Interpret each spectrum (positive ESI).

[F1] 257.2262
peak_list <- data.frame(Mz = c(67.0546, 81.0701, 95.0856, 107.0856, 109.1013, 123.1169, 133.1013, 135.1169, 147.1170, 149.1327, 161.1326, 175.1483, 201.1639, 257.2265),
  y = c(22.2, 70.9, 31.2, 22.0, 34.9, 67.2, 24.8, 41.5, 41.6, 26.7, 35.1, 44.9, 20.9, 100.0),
  assignment = c("C5H7+", "C6H9+", "C7H11+", "C8H11+", "C8H13+", NA, NA, NA, NA, "C11H17+", "C12H17+ loss of C7H12", "C13H19+ loss of C6H10", "C15H21+ loss of C4H8", "C19H29+ precursor"))
Call: Ion formula C19H29+; adduct and structure open. (p = 1.00). Eluted at 227 s.

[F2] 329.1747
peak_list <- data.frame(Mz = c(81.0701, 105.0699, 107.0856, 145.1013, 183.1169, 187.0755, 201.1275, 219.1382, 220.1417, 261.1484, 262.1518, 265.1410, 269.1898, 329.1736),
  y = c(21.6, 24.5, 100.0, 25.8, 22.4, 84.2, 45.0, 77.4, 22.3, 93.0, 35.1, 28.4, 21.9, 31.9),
  assignment = c("C6H9+", "C8H9+", "C8H11+", NA, "C14H15+", "C12H11O2+", "C14H17O+", "C14H19O2+", NA, "C16H21O3+ loss of C4H4O", NA, NA, NA, "C20H25O4+ precursor"))
Call: Ion formula C20H25O4+; adduct and structure open. (p = 0.99). Eluted at 236 s.

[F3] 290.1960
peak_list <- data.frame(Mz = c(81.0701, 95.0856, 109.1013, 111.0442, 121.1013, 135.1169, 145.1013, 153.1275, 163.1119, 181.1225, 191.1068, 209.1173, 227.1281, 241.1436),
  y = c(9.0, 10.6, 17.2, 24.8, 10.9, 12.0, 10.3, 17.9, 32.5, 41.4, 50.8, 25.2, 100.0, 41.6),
  assignment = c(NA, "C7H11+", "C8H13+", "C6H7O2+", NA, NA, NA, "C10H17O+", "C11H15O+", "C11H17O2+", "C12H15O2+ loss of C2H13NO3", "C12H17O3+ loss of C2H11NO2", "C12H19O4+ loss of C2H9NO", NA))
Call: Level 3: related to the [M+NH4]+ ion of 4-Oxododecanedioic acid, O=C(O)CCCCCCCC(=O)CCC(=O)O, with +C2H4 (+28.0313 Da). So [M+NH4]+ of C14H24O5. Treat the relationship as a lead only. Eluted at 216 s.

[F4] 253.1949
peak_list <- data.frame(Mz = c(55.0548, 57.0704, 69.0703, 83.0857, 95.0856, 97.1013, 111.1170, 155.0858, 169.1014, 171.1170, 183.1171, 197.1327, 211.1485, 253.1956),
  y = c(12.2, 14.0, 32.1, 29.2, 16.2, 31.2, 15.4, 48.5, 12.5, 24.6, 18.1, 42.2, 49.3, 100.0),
  assignment = c("C4H7+", "C4H9+", "C5H9+", "C6H11+", "C7H11+", "C7H13+", "C8H15+", "C12H11+ loss of C7H14", "C13H13+ loss of C6H12", "C13H15+ loss of C6H10", "C14H15+ loss of C5H10", "C15H17+ loss of C4H8", "C16H19+ loss of C3H6", "C19H25+ precursor"))
Call: Ion formula C19H25+; adduct and structure open. (p = 1.00). Eluted at 234 s.

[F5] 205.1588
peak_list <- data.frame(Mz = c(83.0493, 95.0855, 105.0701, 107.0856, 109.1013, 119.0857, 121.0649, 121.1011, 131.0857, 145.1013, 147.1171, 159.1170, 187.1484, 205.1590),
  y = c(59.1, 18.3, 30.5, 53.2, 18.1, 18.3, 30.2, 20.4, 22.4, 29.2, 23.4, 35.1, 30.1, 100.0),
  assignment = c("C5H7O+", "C7H11+", "C8H9+", "C8H11+ loss of C6H10O", "C8H13+ loss of C6H8O", "C9H11+ loss of C5H10O", "C8H9O+ loss of C6H12", NA, NA, NA, NA, NA, "C14H19+ loss of H2O", "C14H21O+ precursor"))
Call: Ion formula C14H21O+; adduct and structure open. (p = 0.99). Eluted at 215 s.

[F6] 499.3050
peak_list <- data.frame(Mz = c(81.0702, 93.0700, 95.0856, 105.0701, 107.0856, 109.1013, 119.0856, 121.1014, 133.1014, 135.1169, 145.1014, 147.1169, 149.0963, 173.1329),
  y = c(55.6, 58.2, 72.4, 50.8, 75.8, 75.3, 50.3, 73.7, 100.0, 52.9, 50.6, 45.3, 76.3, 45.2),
  assignment = c("C6H9+", "C7H9+", "C7H11+", "C8H9+", "C8H11+", "C8H13+", "C9H11+", NA, NA, NA, NA, NA, NA, NA))
Call: Ion formula C30H43O6+; adduct and structure open. (p = 0.99). Eluted at 234 s.

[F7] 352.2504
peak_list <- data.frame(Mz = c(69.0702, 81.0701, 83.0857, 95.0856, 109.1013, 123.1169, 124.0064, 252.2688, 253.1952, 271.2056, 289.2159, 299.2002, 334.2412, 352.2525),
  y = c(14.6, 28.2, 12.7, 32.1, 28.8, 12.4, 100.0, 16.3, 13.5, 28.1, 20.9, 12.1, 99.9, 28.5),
  assignment = c("C5H9+", "C6H9+", "C6H11+", "C7H11+", "C8H13+", NA, "C2H6NO3S+", "C17H34N+ loss of H4O4S", NA, NA, NA, NA, "C17H36NO3S+ loss of H2O", "C17H38NO4S+ precursor"))
Call: Likely formula C17H37NO4S ([M+H]+, ion C17H38NO4S+). (p = 0.90). Eluted at 236 s.

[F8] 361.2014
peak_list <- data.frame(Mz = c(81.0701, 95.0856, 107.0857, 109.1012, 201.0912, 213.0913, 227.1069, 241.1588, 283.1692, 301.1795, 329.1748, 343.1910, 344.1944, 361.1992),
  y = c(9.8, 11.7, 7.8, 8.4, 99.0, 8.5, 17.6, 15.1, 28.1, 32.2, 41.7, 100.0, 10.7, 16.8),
  assignment = c("C6H9+", "C7H11+", "C8H11+", "C8H13+", "C13H13O2+", "C14H13O2+", "C15H15O2+", "C17H21O+", "C19H23O2+ loss of C2H6O3", "C19H25O3+ loss of C2H4O2", "C20H25O4+ loss of CH4O", "C21H27O4+ loss of H2O", NA, "C21H29O5+ precursor"))
Call: Ion formula C21H29O5+; adduct and structure open. (p = 1.00). Eluted at 222 s.

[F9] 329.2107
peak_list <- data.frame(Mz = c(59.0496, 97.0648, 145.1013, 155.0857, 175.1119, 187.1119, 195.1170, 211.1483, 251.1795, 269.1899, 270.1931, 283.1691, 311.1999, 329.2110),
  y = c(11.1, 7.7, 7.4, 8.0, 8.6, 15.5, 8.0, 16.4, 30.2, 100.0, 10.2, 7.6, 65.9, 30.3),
  assignment = c("C3H7O+", NA, NA, "C12H11+", "C12H15O+", NA, "C15H15+", "C16H19+", "C19H23+ loss of C2H6O3", "C19H25O+ loss of C2H4O2", NA, NA, "C21H27O2+ loss of H2O", "C21H29O3+ precursor"))
Call: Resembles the [M+H-H2O]+ spectrum of 9-hydroxy-7-(2-hydroxypropan-2-yl)-1,4a-dimethyl-2,3,4,9,10,10a-hexahydrophenanthrene-1-carboxylic acid (CC(C)(O)c1ccc2c(c1)C(O)CC1C(C)(C(=O)O)CCCC21C, m/z 315.1955); the precursor differs by +CH2. Ion formula C21H29O3+. The formula is firmer than the structure. Eluted at 213 s.

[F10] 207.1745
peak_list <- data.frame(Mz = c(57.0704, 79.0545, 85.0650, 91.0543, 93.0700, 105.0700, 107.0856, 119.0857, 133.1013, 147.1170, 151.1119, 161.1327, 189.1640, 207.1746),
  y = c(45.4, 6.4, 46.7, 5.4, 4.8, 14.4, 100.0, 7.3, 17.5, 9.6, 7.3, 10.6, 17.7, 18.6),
  assignment = c("C4H9+", "C6H7+", "C5H9O+", "C7H7+", "C7H9+", "C8H9+", "C8H11+", "C9H11+ loss of C5H12O", NA, NA, "C10H15O+ loss of C4H8", "C12H17+ loss of C2H6O", "C14H21+ loss of H2O", "C14H23O+ precursor"))
Call: Ion formula C14H23O+; adduct and structure open. (p = 1.00). Eluted at 226 s.

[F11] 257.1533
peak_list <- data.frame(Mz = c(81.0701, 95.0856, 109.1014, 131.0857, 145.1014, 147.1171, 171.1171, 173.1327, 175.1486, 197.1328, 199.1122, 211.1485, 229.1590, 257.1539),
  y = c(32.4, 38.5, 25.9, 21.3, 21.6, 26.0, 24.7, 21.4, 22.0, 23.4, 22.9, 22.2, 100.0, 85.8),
  assignment = c("C6H9+", "C7H11+", "C8H13+", NA, NA, NA, "C13H15+ loss of C4H6O2", NA, "C13H19+ loss of C4H2O2", "C15H17+ loss of C2H4O2", "C14H15O+ loss of C3H6O", "C16H19+ loss of CH2O2", "C16H21O+ loss of CO", "C17H21O2+ precursor"))
Call: Ion formula C17H21O2+; adduct and structure open. (p = 0.99). Eluted at 224 s.

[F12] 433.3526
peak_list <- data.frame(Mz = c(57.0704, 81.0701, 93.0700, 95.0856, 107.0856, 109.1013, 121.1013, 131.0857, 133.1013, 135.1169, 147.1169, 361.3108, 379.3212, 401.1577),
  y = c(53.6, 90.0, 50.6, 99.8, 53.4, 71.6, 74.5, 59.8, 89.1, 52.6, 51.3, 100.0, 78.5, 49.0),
  assignment = c("C4H9+", "C6H9+", "C7H9+", "C7H11+", "C8H11+", "C8H13+", NA, NA, NA, NA, NA, "C24H41O2+ loss of H8O4", "C24H43O3+ loss of 3 H2O", NA))
Call: Likely formula C24H48O6 ([M+H]+, ion C24H49O6+). (p = 0.74). Eluted at 226 s.
Structure candidates for C24H48O6 [M+H]+, most likely first: 0.06 CCCCCCCC(O)C(O)CCC(O)C(O)CCCCCCCCCCC(=O)O (in silico) | 0.04 Tetrasclerol F, CCCCCCCCCC(O)C(O)CCC(O)C(O)CCCCCCCCC(=O)O | 0.90 none of these

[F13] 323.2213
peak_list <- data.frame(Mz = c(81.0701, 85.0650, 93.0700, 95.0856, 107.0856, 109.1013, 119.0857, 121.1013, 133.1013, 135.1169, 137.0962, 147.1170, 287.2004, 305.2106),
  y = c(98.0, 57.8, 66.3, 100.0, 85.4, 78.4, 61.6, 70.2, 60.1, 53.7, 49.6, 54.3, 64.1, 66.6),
  assignment = c("C6H9+", "C5H9O+", "C7H9+", "C7H11+", "C8H11+", "C8H13+", "C9H11+", NA, NA, NA, "C9H13O+", NA, "C19H27O2+ loss of 2 H2O", "C19H29O3+ loss of H2O"))
Call: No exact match. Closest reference: FA 18:2;O3 ([M+H-2H2O]+ 293.2111), shifted by +30.0106 (+CH2O). Ion formula C19H31O4+. The link is tentative. Eluted at 222 s.

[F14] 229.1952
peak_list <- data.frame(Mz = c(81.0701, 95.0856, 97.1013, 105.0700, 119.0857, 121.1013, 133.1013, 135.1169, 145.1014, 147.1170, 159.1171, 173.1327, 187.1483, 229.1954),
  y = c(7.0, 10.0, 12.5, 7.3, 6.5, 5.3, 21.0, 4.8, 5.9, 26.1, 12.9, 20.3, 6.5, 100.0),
  assignment = c("C6H9+", "C7H11+", "C7H13+", "C8H9+", "C9H11+", NA, NA, NA, NA, NA, NA, NA, "C14H19+ loss of C3H6", "C17H25+ precursor"))
Call: Ion formula C17H25+; adduct and structure open. (p = 0.99). Eluted at 232 s.

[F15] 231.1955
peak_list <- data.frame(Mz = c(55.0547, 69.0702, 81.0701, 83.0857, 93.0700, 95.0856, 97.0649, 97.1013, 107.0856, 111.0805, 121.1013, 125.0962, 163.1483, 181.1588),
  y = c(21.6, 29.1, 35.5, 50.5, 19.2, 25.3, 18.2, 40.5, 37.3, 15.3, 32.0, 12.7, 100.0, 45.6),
  assignment = c("C4H7+", "C5H9+", "C6H9+", "C6H11+", "C7H9+", "C7H11+", "C6H9O+", "C7H13+", "C8H11+", "C7H11O+", NA, "C8H13O+", "C12H19+ loss of CH8O3", "C12H21O+ loss of CH6O2"))
Call: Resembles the [M+H]+ spectrum of 12-Hydroxy lauric acid (O=C(O)CCCCCCCCCCCO, m/z 217.1798); the precursor differs by +CH2. That gives C13H26O3 ([M+H]+). Reads as one more CH2 (methylated form or homolog). Eluted at 236 s.

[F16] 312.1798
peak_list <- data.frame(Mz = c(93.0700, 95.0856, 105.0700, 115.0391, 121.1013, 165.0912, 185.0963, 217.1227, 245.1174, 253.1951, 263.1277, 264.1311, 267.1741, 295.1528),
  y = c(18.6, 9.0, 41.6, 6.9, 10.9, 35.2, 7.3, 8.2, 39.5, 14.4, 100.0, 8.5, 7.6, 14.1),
  assignment = c("C7H9+", "C7H11+", "C8H9+", "C5H7O3+", NA, "C10H13O2+", "C13H13O+", "C14H17O2+ loss of C2H9NO3", "C15H17O3+ loss of CH9NO2", NA, "C15H19O4+ loss of CH7NO", NA, NA, NA))
Call: Likely formula C16H22O5 ([M+NH4]+, ion C16H26NO5+). (p = 0.99). Eluted at 225 s.

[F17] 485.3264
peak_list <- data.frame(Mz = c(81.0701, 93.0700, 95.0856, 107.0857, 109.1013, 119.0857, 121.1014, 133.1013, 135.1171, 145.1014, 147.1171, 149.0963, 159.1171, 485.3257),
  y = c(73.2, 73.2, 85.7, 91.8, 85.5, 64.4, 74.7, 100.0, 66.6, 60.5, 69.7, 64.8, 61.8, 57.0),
  assignment = c("C6H9+", "C7H9+", "C7H11+", "C8H11+", "C8H13+", "C9H11+", NA, NA, NA, NA, NA, NA, NA, "C30H45O5+ precursor"))
Call: Ion formula C30H45O5+; adduct and structure open. Class: Prenol lipids. (p = 1.00). Eluted at 235 s.

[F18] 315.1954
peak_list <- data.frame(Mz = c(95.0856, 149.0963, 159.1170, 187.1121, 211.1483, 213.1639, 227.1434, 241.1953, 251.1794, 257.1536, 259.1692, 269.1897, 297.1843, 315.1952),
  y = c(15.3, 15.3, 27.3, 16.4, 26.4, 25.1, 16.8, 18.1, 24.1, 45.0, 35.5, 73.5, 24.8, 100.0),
  assignment = c("C7H11+", NA, NA, "C13H15O+", "C16H19+", "C16H21+", "C16H19O+ loss of C4H8O2", "C18H25+ loss of C2H2O3", "C19H23+ loss of CH2O2 + H2O", NA, NA, "C19H25O+ loss of CH2O2", "C20H25O2+ loss of H2O", "C20H27O3+ precursor"))
Call: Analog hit: 7-hydroxy-1,4a-dimethyl-9-oxo-7-propan-2-yl-2,3,4,4b,5,6,10,10a-octahydrophenanthrene-1-carboxylic acid | CC(C)C1(O)C=C2C(=O)CC3C(C)(C(=O)O)CCCC3(C)C2CC1 | [M+H-H2O]+ | delta -2.0157 | -H2. That gives C20H27O3+. The link is tentative. Eluted at 213 s.

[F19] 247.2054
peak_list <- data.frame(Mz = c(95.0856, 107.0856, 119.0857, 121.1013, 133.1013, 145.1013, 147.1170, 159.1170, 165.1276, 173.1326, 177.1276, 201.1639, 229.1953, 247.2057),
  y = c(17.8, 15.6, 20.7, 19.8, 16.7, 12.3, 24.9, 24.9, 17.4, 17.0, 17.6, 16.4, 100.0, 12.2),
  assignment = c("C7H11+", "C8H11+", "C9H11+", NA, NA, NA, NA, NA, "C11H17O+ loss of C6H10", NA, "C12H17O+ loss of C5H10", "C15H21+ loss of C2H6O", "C17H25+ loss of H2O", "C17H27O+ precursor"))
Call: Ion formula C17H27O+; adduct and structure open. (p = 1.00). Eluted at 215 s.
Structure candidates for C17H26O [M+H]+, most likely first: 0.13 CC(=O)CC1(C)C2CC3(CC=C2C)C(C)CCC13 | 0.03 CCC=CCC=CCC=CCC=CCCC(C)=O (in silico) | 0.84 none of these

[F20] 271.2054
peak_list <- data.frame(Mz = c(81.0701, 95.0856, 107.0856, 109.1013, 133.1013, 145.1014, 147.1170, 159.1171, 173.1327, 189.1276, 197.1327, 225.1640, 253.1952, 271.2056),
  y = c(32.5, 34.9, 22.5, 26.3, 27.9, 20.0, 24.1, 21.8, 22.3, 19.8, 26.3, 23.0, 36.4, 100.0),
  assignment = c("C6H9+", "C7H11+", "C8H11+", "C8H13+", NA, NA, NA, NA, NA, "C13H17O+ loss of C6H10", "C15H17+ loss of C4H10O", "C17H21+ loss of C2H6O", "C19H25+ loss of H2O", "C19H27O+ precursor"))
Call: Ion formula C19H27O+; adduct and structure open. (p = 1.00). Eluted at 218 s.

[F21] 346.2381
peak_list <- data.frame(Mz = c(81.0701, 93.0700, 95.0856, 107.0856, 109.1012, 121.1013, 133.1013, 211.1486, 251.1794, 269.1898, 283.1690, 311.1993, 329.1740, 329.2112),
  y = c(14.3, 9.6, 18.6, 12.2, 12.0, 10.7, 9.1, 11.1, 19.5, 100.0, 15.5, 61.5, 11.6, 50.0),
  assignment = c("C6H9+", "C7H9+", "C7H11+", "C8H11+", "C8H13+", NA, NA, "C16H19+", "C19H23+ loss of C2H9NO3", "C19H25O+ loss of C2H7NO2", "C19H23O2+ loss of C2H9NO", NA, NA, "C21H29O3+ loss of NH3"))
Call: Likely formula C21H28O3 ([M+NH4]+, ion C21H32NO3+). (p = 0.94). Eluted at 215 s.

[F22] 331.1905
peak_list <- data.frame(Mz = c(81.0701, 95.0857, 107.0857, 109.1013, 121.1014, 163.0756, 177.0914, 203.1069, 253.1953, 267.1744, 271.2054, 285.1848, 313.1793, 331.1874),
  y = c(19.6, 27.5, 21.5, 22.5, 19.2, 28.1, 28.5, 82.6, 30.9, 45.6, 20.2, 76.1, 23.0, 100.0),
  assignment = c("C6H9+", "C7H11+", "C8H11+", "C8H13+", NA, "C10H11O2+", "C11H13O2+", "C13H15O2+", "C19H25+ loss of CH2O4", "C19H23O+ loss of CH2O2 + H2O", NA, "C19H25O2+ loss of CH2O2", "C20H25O3+ loss of H2O", "C20H27O4+ precursor"))
Call: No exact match. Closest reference: 7-hydroxy-1,4a-dimethyl-9-oxo-7-propan-2-yl-2,3,4,4b,5,6,10,10a-octahydrophenanthrene-1-carboxylic acid, CC(C)C1(O)C=C2C(=O)CC3C(C)(C(=O)O)CCCC3(C)C2CC1 ([M+H-H2O]+ 317.2111), shifted by +13.9793 (+O -H2). That gives C20H27O4+. Treat the relationship as a lead only. Eluted at 231 s.

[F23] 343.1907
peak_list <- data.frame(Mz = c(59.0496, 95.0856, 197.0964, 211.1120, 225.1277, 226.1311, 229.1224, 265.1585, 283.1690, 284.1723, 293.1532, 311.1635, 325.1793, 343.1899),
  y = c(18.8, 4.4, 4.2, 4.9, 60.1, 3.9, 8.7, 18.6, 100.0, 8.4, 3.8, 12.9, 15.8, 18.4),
  assignment = c("C3H7O+", "C7H11+", "C14H13O+", "C15H15O+", "C16H17O+", NA, "C15H17O2+", "C19H21O+ loss of C2H6O3", "C19H23O2+ loss of C2H4O2", NA, NA, "C20H23O3+ loss of CH4O", "C21H25O3+ loss of H2O", "C21H27O4+ precursor"))
Call: Ion formula C21H27O4+; adduct and structure open. (p = 1.00). Eluted at 213 s.

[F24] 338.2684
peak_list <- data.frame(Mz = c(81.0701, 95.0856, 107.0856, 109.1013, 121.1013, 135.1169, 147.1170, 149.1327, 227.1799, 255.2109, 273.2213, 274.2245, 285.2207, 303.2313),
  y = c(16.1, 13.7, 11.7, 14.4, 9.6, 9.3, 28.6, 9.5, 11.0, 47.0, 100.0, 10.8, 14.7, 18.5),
  assignment = c("C6H9+", "C7H11+", "C8H11+", "C8H13+", NA, NA, NA, "C11H17+", "C17H23+", "C19H27+ loss of CH9NO3", "C19H29O+ loss of CH7NO2", NA, "C20H29O+ loss of 2 H2O + NH3", "C20H31O2+ loss of H2O + NH3"))
Call: Likely formula C20H32O3 ([M+NH4]+, ion C20H36NO3+). (p = 0.96). Eluted at 229 s.

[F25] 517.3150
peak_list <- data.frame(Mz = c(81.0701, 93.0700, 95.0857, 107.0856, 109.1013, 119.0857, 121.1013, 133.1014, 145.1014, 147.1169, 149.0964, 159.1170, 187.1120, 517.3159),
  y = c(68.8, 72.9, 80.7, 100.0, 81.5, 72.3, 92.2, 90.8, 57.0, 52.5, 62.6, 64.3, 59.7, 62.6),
  assignment = c("C6H9+", "C7H9+", "C7H11+", "C8H11+", "C8H13+", "C9H11+", NA, NA, NA, NA, NA, NA, "C13H15O+", "C30H45O7+ precursor"))
Call: Ion formula probably C30H45O7+. Another ion of the same compound would help confirm this. (p = 0.78). Eluted at 225 s.

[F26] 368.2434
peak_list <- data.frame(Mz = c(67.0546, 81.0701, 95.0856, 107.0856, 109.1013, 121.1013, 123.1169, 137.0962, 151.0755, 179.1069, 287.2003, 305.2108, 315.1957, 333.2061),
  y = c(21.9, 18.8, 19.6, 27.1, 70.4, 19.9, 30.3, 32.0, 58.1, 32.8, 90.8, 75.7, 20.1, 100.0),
  assignment = c("C5H7+", "C6H9+", "C7H11+", "C8H11+", "C8H13+", NA, NA, "C9H13O+", "C9H11O2+", "C11H15O2+", "C19H27O2+ loss of CH7NO3", "C19H29O3+ loss of CH5NO2", "C20H27O3+ loss of 2 H2O + NH3", "C20H29O4+ loss of H2O + NH3"))
Call: Likely formula C20H30O5 ([M+NH4]+, ion C20H34NO5+). (p = 0.99). Eluted at 228 s.

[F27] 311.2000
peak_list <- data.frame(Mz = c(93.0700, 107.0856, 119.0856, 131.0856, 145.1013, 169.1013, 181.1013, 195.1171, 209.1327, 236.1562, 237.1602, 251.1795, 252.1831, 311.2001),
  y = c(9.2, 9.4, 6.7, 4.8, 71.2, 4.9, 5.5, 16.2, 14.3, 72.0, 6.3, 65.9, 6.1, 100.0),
  assignment = c("C7H9+", "C8H11+", "C9H11+", NA, NA, "C13H13+", "C14H13+", "C15H15+", "C16H17+", "C18H20+•", NA, "C19H23+ loss of C2H4O2", NA, "C21H27O2+ precursor"))
Call: Ion formula C21H27O2+; adduct and structure open. (p = 1.00). Eluted at 214 s.
Structure candidates, most likely first: 0.20 Methyl 7,15-dihydroxydehydroabietate, COC(=O)C1(C)CCCC2(C)c3ccc(C(C)(C)O)cc3C(O)CC12 as [M+H-2H2O]+ | 0.17 COC(=O)C1(C)CCCC2(C)C1=CC(O)c1cc(C(C)C)ccc12 as [M+H-H2O]+ | 0.63 none of these

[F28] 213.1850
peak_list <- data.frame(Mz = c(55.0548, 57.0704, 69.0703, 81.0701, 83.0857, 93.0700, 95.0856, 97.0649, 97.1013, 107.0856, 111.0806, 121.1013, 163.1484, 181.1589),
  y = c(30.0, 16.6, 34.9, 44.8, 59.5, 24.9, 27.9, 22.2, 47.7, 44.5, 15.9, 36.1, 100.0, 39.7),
  assignment = c("C4H7+", "C4H9+", "C5H9+", "C6H9+", "C6H11+", "C7H9+", "C7H11+", "C6H9O+", "C7H13+", "C8H11+", "C7H11O+", NA, "C12H19+ loss of CH6O2", "C12H21O+ loss of CH4O"))
Call: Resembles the [M+H-H2O]+ spectrum of 12-Hydroxy lauric acid (O=C(O)CCCCCCCCCCCO, m/z 199.1693); the precursor differs by +CH2. That gives C13H25O2+. Likely change: one more CH2 (methylated form or homolog). Eluted at 236 s.

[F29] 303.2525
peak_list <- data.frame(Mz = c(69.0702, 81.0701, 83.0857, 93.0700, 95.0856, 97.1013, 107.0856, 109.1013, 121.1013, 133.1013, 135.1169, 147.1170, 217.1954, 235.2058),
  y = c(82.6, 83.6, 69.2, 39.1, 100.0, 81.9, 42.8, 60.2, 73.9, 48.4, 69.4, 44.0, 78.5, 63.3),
  assignment = c("C5H9+", "C6H9+", "C6H11+", "C7H9+", "C7H11+", "C7H13+", "C8H11+", "C8H13+", NA, NA, NA, NA, "C16H25+ loss of CH10O4", "C16H27O+ loss of CH8O3"))
Call: Likely formula C17H34O4 ([M+H]+, ion C17H35O4+). (p = 0.92). Eluted at 223 s.

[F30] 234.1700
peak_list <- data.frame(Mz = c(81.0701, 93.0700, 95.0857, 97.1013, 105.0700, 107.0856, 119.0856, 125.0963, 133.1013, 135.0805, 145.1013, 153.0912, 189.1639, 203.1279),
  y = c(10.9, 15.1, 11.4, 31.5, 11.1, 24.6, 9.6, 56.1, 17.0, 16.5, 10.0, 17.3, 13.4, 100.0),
  assignment = c("C6H9+", "C7H9+", "C7H11+", "C7H13+", "C8H9+", "C8H11+", "C9H11+", "C8H13O+", NA, "C9H11O+ loss of C2H13NO3", NA, "C9H13O2+ loss of C2H11NO2", NA, "C10H19O4+ loss of CH5N"))
Call: Likely formula C11H20O4 ([M+NH4]+, ion C11H24NO4+). (p = 0.99). Eluted at 220 s.
Structure candidates for C11H20O4 [M+NH4]+, most likely first: 0.32 Dimethyl azelate, COC(=O)CCCCCCCC(=O)OC | 0.68 none of these

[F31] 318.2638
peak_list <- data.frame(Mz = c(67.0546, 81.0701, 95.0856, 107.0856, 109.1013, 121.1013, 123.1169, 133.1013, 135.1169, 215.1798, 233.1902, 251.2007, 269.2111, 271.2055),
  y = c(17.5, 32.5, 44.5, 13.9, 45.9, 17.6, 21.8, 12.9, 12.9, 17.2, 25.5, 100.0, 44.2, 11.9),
  assignment = c("C5H7+", "C6H9+", "C7H11+", "C8H11+", "C8H13+", NA, NA, NA, NA, "C16H23+", "C16H25O+ loss of CH11NO3", "C16H27O2+ loss of CH9NO2", "C16H29O3+ loss of CH7NO", NA))
Call: Likely formula C17H32O4 ([M+NH4]+, ion C17H36NO4+). (p = 0.98). Eluted at 231 s.
Structure candidates for C17H32O4 [M+NH4]+, most likely first: 0.35 methyl 16-hydroxy-9-oxohexadecanoate, COC(=O)CCCCCCCC(=O)CCCCCCCO | 0.04 methyl 16-hydroxy-8-oxohexadecanoate, COC(=O)CCCCCCC(=O)CCCCCCCCO | 0.04 methyl 8-[3-(6-hydroxyhexyl)oxiran-2-yl]octanoate, COC(=O)CCCCCCCC1OC1CCCCCCO | 0.57 none of these

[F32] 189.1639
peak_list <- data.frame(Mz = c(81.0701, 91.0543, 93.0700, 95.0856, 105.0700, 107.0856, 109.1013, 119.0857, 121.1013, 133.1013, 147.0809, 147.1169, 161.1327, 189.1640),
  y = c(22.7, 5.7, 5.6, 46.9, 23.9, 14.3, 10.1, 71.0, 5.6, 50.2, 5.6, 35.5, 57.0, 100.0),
  assignment = c("C6H9+", "C7H7+ loss of C7H14", "C7H9+ loss of C7H12", "C7H11+ loss of C7H10", "C8H9+ loss of C6H12", "C8H11+ loss of C6H10", "C8H13+ loss of C6H8", "C9H11+ loss of C5H10", NA, NA, NA, NA, "C12H17+ loss of C2H4", "C14H21+ precursor"))
Call: Ion formula C14H21+; adduct and structure open. (p = 1.00). Eluted at 224 s.

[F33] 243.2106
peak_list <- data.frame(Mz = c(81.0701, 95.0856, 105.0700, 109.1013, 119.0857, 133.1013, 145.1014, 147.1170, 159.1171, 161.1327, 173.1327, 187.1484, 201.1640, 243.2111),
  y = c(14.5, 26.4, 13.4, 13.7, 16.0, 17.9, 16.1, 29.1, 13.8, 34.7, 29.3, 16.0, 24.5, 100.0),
  assignment = c("C6H9+", "C7H11+", "C8H9+", "C8H13+", "C9H11+", NA, NA, NA, NA, "C12H17+ loss of C6H10", NA, "C14H19+ loss of C4H8", "C15H21+ loss of C3H6", "C18H27+ precursor"))
Call: Ion formula C18H27+; adduct and structure open. (p = 1.00). Eluted at 233 s.

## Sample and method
Source given for the study: environmental samples
MS platform: Q Exactive
Preparation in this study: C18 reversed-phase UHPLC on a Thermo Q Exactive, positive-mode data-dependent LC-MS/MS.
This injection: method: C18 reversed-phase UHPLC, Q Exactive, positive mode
Dataset: EMP 500 Metabolomics
